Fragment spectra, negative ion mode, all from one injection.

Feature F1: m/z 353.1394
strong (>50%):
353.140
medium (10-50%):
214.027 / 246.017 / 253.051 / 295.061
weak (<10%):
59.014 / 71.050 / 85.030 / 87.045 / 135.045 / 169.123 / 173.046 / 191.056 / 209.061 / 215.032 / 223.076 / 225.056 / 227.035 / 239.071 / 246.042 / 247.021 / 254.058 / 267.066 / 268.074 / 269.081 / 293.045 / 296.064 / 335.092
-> Likely formula C21H22O5 ([M-H]-, ion C21H21O5-). CE 27.5.
Peak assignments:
- 353.140 = precursor
- 295.061 = C17H11O5- loss of C4H10
- 267.066 = C16H11O4- loss of C5H10O
- 253.051 = C15H9O4-
- 239.071 = C15H11O3-
- 227.035 = C13H7O4-
- 225.056 = C14H9O3-
- 209.061 = C14H9O2-
- 173.046 = C7H9O5-
- 135.045 = C8H7O2-
- 87.045 = C4H7O2-
- 85.030 = C4H5O2-
- 71.050 = C4H7O-
- 59.014 = C2H3O2-
Possible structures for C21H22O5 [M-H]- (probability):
- Epoxybergamottin, CC(=CCOc1c2ccoc2cc2oc(=O)ccc12)CCC1OC1(C)C (0.10)
- Notopterol, CC(C)=CC(O)CC(C)=CCOc1c2ccoc2cc2oc(=O)ccc12 (0.07)
- not listed (0.83)

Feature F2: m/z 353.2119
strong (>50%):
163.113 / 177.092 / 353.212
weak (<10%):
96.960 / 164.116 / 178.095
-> Likely formula C23H30O3 ([M-H]-, ion C23H29O3-). Class: Benzene and substituted derivatives. CE 27.5.
Peak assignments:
- 353.212 = precursor
- 177.092 = C11H13O2-
- 163.113 = C11H15O-
Possible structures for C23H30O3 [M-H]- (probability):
- Cc1cc(Cc2cc(C)cc(C(C)(C)C=O)c2O)c(O)c(C(C)(C)C)c1 (in silico) (0.10)
- Cc1cc(C(C)(C)C)cc(Cc2cc(C(C)(C)C)cc(C=O)c2O)c1O (0.09)
- Cc1cc(Cc2cc(C=O)cc(C(C)(C)C)c2O)c(O)c(C(C)(C)C)c1 (in silico) (0.04)
- bis(3-tert-butyl-2-hydroxy-5-methylphenyl)methanone, Cc1cc(C(=O)c2cc(C)cc(C(C)(C)C)c2O)c(O)c(C(C)(C)C)c1 (0.03)
- not listed (0.74)

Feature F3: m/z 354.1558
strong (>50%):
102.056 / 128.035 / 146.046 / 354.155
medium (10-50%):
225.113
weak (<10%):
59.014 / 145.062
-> Composition C17H24NO7-; not identified further. Class: Carboxylic acids and derivatives. CE 27.5.
Peak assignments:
- 354.155 = precursor
- 225.113 = C12H17O4-
- 146.046 = C5H8NO4-
- 128.035 = C5H6NO3-
- 102.056 = C4H8NO2-
- 59.014 = C2H3O2-

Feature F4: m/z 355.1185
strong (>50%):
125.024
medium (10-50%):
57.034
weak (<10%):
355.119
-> Likely formula C20H20O6 ([M-H]-, ion C20H19O6-). CE 27.5.
Peak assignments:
- 355.119 = precursor
- 125.024 = C6H5O3-
- 57.034 = C3H5O-
Possible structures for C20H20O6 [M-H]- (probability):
- Licoisoflavone A, CC(C)=CCc1c(O)ccc(C2COc3cc(O)cc(O)c3C2=O)c1O (0.12)
- not listed (0.88)

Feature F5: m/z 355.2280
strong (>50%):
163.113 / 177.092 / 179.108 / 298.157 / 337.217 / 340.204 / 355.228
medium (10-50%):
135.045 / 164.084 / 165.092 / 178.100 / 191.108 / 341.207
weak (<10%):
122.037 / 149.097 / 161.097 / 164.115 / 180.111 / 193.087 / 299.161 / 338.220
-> Likely formula C23H32O3 ([M-H]-, ion C23H31O3-). CE 27.5.
Peak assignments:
- 355.228 = precursor
- 340.204 = C22H28O3-•
- 337.217 = C23H29O2- loss of H2O
- 298.157 = C19H22O3-•
- 193.087 = C11H13O3-
- 191.108 = C12H15O2-
- 179.108 = C11H15O2-
- 178.100 = C11H14O2-•
- 177.092 = C11H13O2-
- 165.092 = C10H13O2-
- 164.084 = C10H12O2-•
- 163.113 = C11H15O-
- 161.097 = C11H13O-
- 149.097 = C10H13O-
- 135.045 = C8H7O2-

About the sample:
Species named by the depositors: Ficus carica
Mass spectrometer: Q Exactive
Project: Reference metabolome of Ficus carica, several tissues, redundant spectra removed
